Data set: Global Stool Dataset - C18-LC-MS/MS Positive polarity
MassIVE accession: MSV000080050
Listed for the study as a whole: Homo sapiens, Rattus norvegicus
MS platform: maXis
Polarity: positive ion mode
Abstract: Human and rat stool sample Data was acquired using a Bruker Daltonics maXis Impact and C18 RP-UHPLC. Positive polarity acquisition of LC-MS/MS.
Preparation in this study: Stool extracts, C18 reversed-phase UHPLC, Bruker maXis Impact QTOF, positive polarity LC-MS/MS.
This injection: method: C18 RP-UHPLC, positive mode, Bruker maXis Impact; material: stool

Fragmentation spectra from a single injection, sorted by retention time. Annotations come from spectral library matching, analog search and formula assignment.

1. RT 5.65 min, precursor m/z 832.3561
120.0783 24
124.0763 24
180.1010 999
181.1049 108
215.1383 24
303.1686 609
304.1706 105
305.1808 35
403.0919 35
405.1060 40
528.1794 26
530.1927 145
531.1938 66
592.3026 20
No annotation.

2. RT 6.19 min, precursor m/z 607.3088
124.0770 82
180.1015 999 C10H14NO2+
181.1026 93
287.1378 157 C16H19N2O3+
299.1362 183 C17H19N2O3+
301.1544 121 C17H21N2O3+
303.1705 455 C17H23N2O3+
304.1713 151
305.1486 254 C16H21N2O4+
411.1995 92 C22H27N4O4+
429.2070 116
462.1977 82 C26H28N3O5+
480.2101 185 C26H30N3O6+
481.2182 123 C28H33O7+
Ion C33H43N4O7+, likely [M+H]+ of C33H42N4O7; structure open.

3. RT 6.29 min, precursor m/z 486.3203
109.1019 9
158.0972 10
188.1052 10
200.1078 10
202.1215 10
432.2871 39 C29H38NO2+ loss of 3 H2O
433.2948 12
450.2987 242 C29H40NO3+ loss of 2 H2O
451.3019 87
452.3054 12
468.3090 331 C29H42NO4+ loss of H2O
469.3130 105
470.3147 33
486.3199 999 C29H44NO5+ (precursor)
Ion formula C29H44NO5+; adduct and structure open.

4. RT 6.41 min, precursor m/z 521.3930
129.1026 255 C6H13N2O+
147.1130 365 C6H15N2O2+
173.1314 202 C13H17+
182.0616 175
267.1210 176 C14H19O5+
321.2566 200
339.2672 338
398.2042 426
485.3728 999 C30H49N2O3+ loss of 2 H2O
486.3099 169
486.3728 363
503.3812 749 C30H51N2O4+ loss of H2O
504.3845 236
521.3922 968 C30H53N2O5+ (precursor)
Ion formula C30H53N2O5+; adduct and structure open. Class: Steroids and steroid derivatives.
Candidates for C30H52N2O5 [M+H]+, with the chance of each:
  Lys-CDCA, CC(CCC(=O)NC(CCCCN)C(=O)O)C1CCC2C3C(O)CC4CC(O)CCC4(C)C3CCC12C (0.05)
  CC(CCC(=O)NCCCCC(N)C(=O)O)C1CCC2C3C(O)CC4CC(O)CCC4(C)C3CCC12C (in silico) (0.04)
  CC(CCC(=O)NCCCCC(N)C(=O)O)C1CCC2C3CCC4CC(O)CCC4(C)C3CC(O)C12C (0.04)
  CC(CCC(=O)NCCCCC(N)C(=O)O)C1CCC2C3CC(O)C4CC(O)CCC4(C)C3CCC12C (in silico) (0.03)
  something else (0.84)

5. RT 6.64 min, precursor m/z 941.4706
309.2557 257 C23H33+
310.2597 81
319.2390 34
337.2504 132 C24H33O+
338.2529 33
355.2622 999 C24H35O2+
356.2644 233
357.2701 68
373.2727 858 C24H37O3+
374.2762 174
389.2665 34
391.2831 307 C24H39O4+
392.2853 108
395.2544 33
Ion formula C48H77O14S2+; adduct and structure open.
Candidates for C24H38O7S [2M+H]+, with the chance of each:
  CC(CCC(=O)O)C1CCC2C3CCC4CC(OS(=O)(=O)O)CCC4(C)C3CC(=O)C12C (in silico) (0.18)
  something else (0.82)

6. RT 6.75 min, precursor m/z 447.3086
143.0835 899
157.0998 618 C12H13+
169.1014 829 C13H13+
171.1164 491 C13H15+
183.1160 555 C14H15+
211.1471 463 C16H19+
223.1447 478
243.1736 432 C17H23O+
251.1779 580
279.2109 465
285.1833 519 C19H25O2+
311.1990 682
393.2760 999 C27H37O2+ loss of 3 H2O
411.2885 748 C27H39O3+ loss of 2 H2O
Ion formula C27H43O5+; adduct and structure open.

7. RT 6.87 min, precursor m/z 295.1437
130.0653 254 C9H8N+
132.0806 138 C9H10N+
137.0586 416 C8H9O2+
166.0843 151
220.0979 149 C15H12N2+•
221.1063 548 C15H13N2+ loss of C3H6O2
222.1138 397 C15H14N2+•
234.1159 142
235.1206 548 C16H15N2+ loss of C2H4O2
236.1264 283
273.1288 137
277.1337 230 C18H17N2O+ loss of H2O
280.1177 575 C17H16N2O2+•
295.1421 999 C18H19N2O2+ (precursor)
Ion formula C18H19N2O2+; adduct and structure open.

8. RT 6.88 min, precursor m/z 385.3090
105.0688 393 C8H9+
119.0847 350 C9H11+
133.1012 371 C10H13+
145.1004 709 C11H13+
147.1160 605 C11H15+
159.1165 520 C12H15+
161.1320 364 C12H17+
171.1154 360 C13H15+
185.1307 314 C14H17+
213.1641 520 C16H21+
227.1791 321 C17H23+
241.1917 313
253.1922 332
385.3093 999 C26H41O2+ (precursor)
Ion formula C26H41O2+; adduct and structure open.

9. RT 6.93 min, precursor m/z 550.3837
113.0707 132 C5H9N2O+
159.0760 458 C6H11N2O3+
321.2564 198
339.2684 369 C24H35O+
340.2734 161
395.2198 132
413.2335 165
447.2390 207
471.3537 266
497.3346 999 C30H45N2O4+ loss of 2 H2O + NH3
498.3393 447
527.1965 166
532.3730 156 C30H50N3O5+ loss of H2O
550.3813 140 C30H52N3O6+ (precursor)
Citrulline-DCA, CC(CCC(=O)NC(CCCNC(N)=O)C(=O)O)C1CCC2C3CCC4CC(O)CCC4(C)C3CC(O)C12C or a close isomer (C30H51N3O6, [M+H]+). Class: Steroids and steroid derivatives.
Candidates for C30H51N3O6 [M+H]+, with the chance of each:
  Citrulline-DCA, CC(CCC(=O)NC(CCCNC(N)=O)C(=O)O)C1CCC2C3CCC4CC(O)CCC4(C)C3CC(O)C12C (0.21)
  Citrulline-UDCA, CC(CCC(=O)NC(CCCNC(N)=O)C(=O)O)C1CCC2C3C(O)CC4CC(O)CCC4(C)C3CCC12C (0.04)
  something else (0.75)

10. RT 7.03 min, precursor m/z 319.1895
119.0844 82 C9H11+
137.0956 142 C9H13O+
149.0957 187 C10H13O+
163.1110 87 C11H15O+
165.0900 999 C10H13O2+
166.0920 55
175.1098 110
177.0906 176 C11H13O2+
189.0900 219 C12H13O2+
190.0947 62
191.1055 112 C12H15O2+
203.1055 580 C13H15O2+
205.1213 67 C13H17O2+
283.1671 120 C19H23O2+ loss of 2 H2O
Ion C19H27O4+, likely [M+H]+ of C19H26O4; structure open.
Candidates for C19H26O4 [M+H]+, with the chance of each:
  Cc1c(C)c2c(c(C)c1O)C=CC(C)(CCCC(C)C(=O)O)O2 (in silico) (0.12)
  something else (0.88)

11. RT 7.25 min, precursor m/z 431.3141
107.0849 189 C8H11+
121.1000 164 C9H13+
145.1004 302 C11H13+
159.1151 238
171.1169 182 C13H15+
173.1297 165
199.1480 143 C15H19+
213.1627 304 C16H21+
227.1799 226 C17H23+
254.2005 166 C19H26+•
305.2088 154 C19H29O3+
395.2905 203 C27H39O2+ loss of 2 H2O
413.3028 999 C27H41O3+ loss of H2O
414.3081 243
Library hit: C12(C)C(O)CC3C(C(O)CC4CC(O)CCC43C)C1CCC2C(C)CCCC(CO)C(=O)O; C27H46O6; [M+H-2H2O]+. Alternative with the same formula: Varanic acid (CC(CCC(O)C(C)C(=O)O)C1CCC2C3C(O)CC4CC(O)CCC4(C)C3CC(O)C12C).

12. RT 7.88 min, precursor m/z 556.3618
136.0753 333 C8H10NO+
149.1314 102 C11H17+
159.1174 136
165.0540 500 C9H9O3+
182.0804 999 C9H12NO3+
187.1484 105 C14H19+
215.1790 145 C16H23+
229.1606 117
297.2185 103
321.2548 361 C24H33+
339.2666 454 C24H35O+
502.3306 100
520.3423 544 C33H46NO4+ loss of 2 H2O
521.3426 269
Formula C33H49NO6, ion [M+H]+. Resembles Tyr-DCA (CC(CCC(=O)NC(Cc1ccc(O)cc1)C(=O)O)C1CCC2C3CCC4CC(O)CCC4(C)C3CC(O)C12C) but not peak for peak; possibly an isomer. Alternative with the same formula: Tyr-CDCA (CC(CCC(=O)NC(Cc1ccc(O)cc1)C(=O)O)C1CCC2C3C(O)CC4CC(O)CCC4(C)C3CCC12C).

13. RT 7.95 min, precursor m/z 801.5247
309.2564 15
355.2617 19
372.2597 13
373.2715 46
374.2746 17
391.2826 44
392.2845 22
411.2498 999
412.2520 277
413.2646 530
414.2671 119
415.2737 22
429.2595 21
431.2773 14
Unassigned.

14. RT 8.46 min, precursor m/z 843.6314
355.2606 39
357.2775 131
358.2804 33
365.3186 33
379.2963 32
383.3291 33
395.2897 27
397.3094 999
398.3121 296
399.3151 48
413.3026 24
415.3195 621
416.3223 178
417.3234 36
Not annotated.

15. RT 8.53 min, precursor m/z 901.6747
255.2076 27
287.2000 40 C19H27O2+
379.2997 28
395.2953 36
396.2915 29
397.3088 999 C27H41O2+
398.3117 303
399.3161 61
413.3049 49 C27H41O3+
415.3197 761 C27H43O3+
416.3227 254
417.3258 52
449.2842 47 C33H37O+
468.3676 39
Ion formula C54H93O10+; adduct and structure open.
Candidates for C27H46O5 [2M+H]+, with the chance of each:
  trihydroxycholestanoic acid, CC(CCCC(C)C1CCC2C3C(O)CC4CC(O)CCC4(C)C3CC(O)C12C)C(=O)O (0.30)
  CCC1C(O)C2C(CC(O)C3(C)C(C(C)CC(C)C(=O)O)CCC23)C2(C)CCC(O)CC12 (0.06)
  CC(CCCC(C)C1CC(O)C2C3C(O)CC4CC(O)CCC4(C)C3CCC12C)C(=O)O (0.04)
  something else (0.60)

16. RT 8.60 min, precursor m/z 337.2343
108.0544 105
109.0990 101
119.0864 99
123.0785 98 C6H12NaO+
148.0765 139
151.0471 111
151.0738 999 C9H11O2+
153.0274 98
187.0401 98
223.0865 99
269.0949 112
298.1350 99
303.1358 138
337.2355 290 C18H34NaO4+ (precursor)
Ion formula C18H34NaO4+; adduct and structure open. Another ion of the same compound would help confirm this.

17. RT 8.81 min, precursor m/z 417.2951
106.0493 394 C3H8NO3+
116.0338 188 C4H6NO3+
121.1006 108 C9H13+
145.0600 999 C5H9N2O3+
163.0705 213 C5H11N2O4+
163.1450 109
177.1642 104 C13H21+
219.2092 132 C16H27+
237.2200 498 C16H29O+
238.2227 98
266.2468 400 C17H32NO+
267.2519 92
381.2734 103 C21H37N2O4+ loss of 2 H2O
381.3130 92
Ion C21H41N2O6+, likely [M+H]+ of C21H40N2O6; structure open.
Candidates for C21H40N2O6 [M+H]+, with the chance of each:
  CCCCCCCCCCCCCC(O)CC(=O)NCC(=O)NC(CO)C(=O)O (in silico) (0.18)
  CC(C)CCCCCCCCCCC(O)CC(=O)NCC(=O)NC(CO)C(=O)O (in silico) (0.04)
  something else (0.78)

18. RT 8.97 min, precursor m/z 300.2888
95.0876 248
99.0672 122
109.0990 140
161.1332 176
240.2683 237 C16H34N+ loss of C2H4O2
252.2660 214 C17H34N+ loss of CH4O2
254.2832 328 C17H36N+ loss of CH2O2
255.2863 402
264.2657 126
270.2779 999 C17H36NO+ loss of CH2O
271.2846 302
282.2784 789 C18H36NO+ loss of H2O
283.2819 129
300.2870 674 C18H38NO2+ (precursor)
Ion formula C18H38NO2+; adduct and structure open.

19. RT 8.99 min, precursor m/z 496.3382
119.0844 85 C9H11+
135.1158 114 C10H15+
137.0962 93 C9H13O+
155.0122 107
159.1173 93
161.1292 93
165.0928 108
167.1041 85
184.0721 999 C5H15NO4P+
185.0761 132
313.2747 201 C22H35N+•
326.2611 85
441.2848 79
479.3587 141
Ion formula C24H51NO7P+; adduct and structure open.

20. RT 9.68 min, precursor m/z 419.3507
133.1010 323 C10H13+
135.1154 384 C10H15+
159.1152 402 C12H15+
161.1302 365
165.0909 999 C10H13O2+
175.1472 502 C13H19+
177.0887 454
201.1637 379 C15H21+
213.1635 613 C16H21+
239.1804 359
241.1950 320
255.2085 325
365.3178 450 C27H41+ loss of 3 H2O
383.3284 619 C27H43O+ loss of 2 H2O
Ion formula C27H47O3+; adduct and structure open.

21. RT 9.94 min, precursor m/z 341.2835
105.0697 393 C8H9+
109.1015 336 C8H13+
135.1167 321 C10H15+
147.1156 451 C11H15+
159.1164 311 C12H15+
187.1473 376 C14H19+
199.1445 334
201.1614 396
213.1614 550
227.1768 430
229.1923 309
241.1954 326 C18H25+
323.2727 999 C24H35+ loss of H2O
341.2807 342 C24H37O+ (precursor)
Ion formula C24H37O+; adduct and structure open. Class: Steroids and steroid derivatives.
Candidates, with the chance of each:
  CC(CCC=O)C1CCC2C3CCC4CC(O)CCC4(C)C3=CCC12C as [M+H-H2O]+ (0.04)
  CC(=O)CCCC1CCC2C3CC=C4CC(O)CCC4(C)C3CCC12C as [M+H-H2O]+ (0.03)
  Lithocholic acid, CC(CCC(=O)O)C1CCC2C3CCC4CC(O)CCC4(C)C3CCC12C as [M+H-2H2O]+ (0.03)
  something else (0.90)

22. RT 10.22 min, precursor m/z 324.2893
95.0846 622 C7H11+
109.1016 269 C8H13+
119.0851 230 C9H11+
121.1009 300 C9H13+
133.1011 383 C10H13+
147.1147 414
149.1300 446
163.1435 237
177.1627 316 C13H21+
189.1629 316
263.2327 263
306.2774 999 C20H36NO+ loss of H2O
307.2648 456
324.2936 212
Ion C20H38NO2+, likely [M+H]+ of C20H37NO2; structure open.

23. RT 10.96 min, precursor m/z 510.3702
105.0686 131 C8H9+
109.1007 171 C8H13+
123.1142 145
135.1177 129
142.0259 999 C2H9NO4P+
147.1175 460
159.1158 180 C12H15+
161.1318 481 C12H17+
175.1463 159 C13H19+
233.2263 161 C17H29+
243.2094 134 C18H27+
287.2713 124 C21H35+
369.3503 897 C27H45+
370.3530 235
Ion C29H53NO4P+, likely [M+H]+ of C29H52NO4P; structure open.
Candidates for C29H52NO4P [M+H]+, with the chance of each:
  CC(C)CCCC(C)C1CCC2C3CC=C4CC(OP(=O)(O)OCCN)CCC4(C)C3CCC12C (0.22)
  CC(C)CCCC(C)C1CCC2C3CC=C4CC(NCCOP(=O)(O)O)CCC4(C)C3CCC12C (in silico) (0.04)
  something else (0.74)

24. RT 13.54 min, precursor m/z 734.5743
264.2670 408 C18H34N+
272.2547 154
282.2789 835 C18H36NO+
283.2831 188
300.2900 341 C18H38NO2+
301.2932 179
318.2999 105 C18H40NO3+
536.5051 225
543.3411 109
554.5106 999 C34H68NO4+
555.5197 425
556.5172 164
572.5262 425
573.5302 310
Ion C40H80NO10+, likely [M+H]+ of C40H79NO10; structure open.
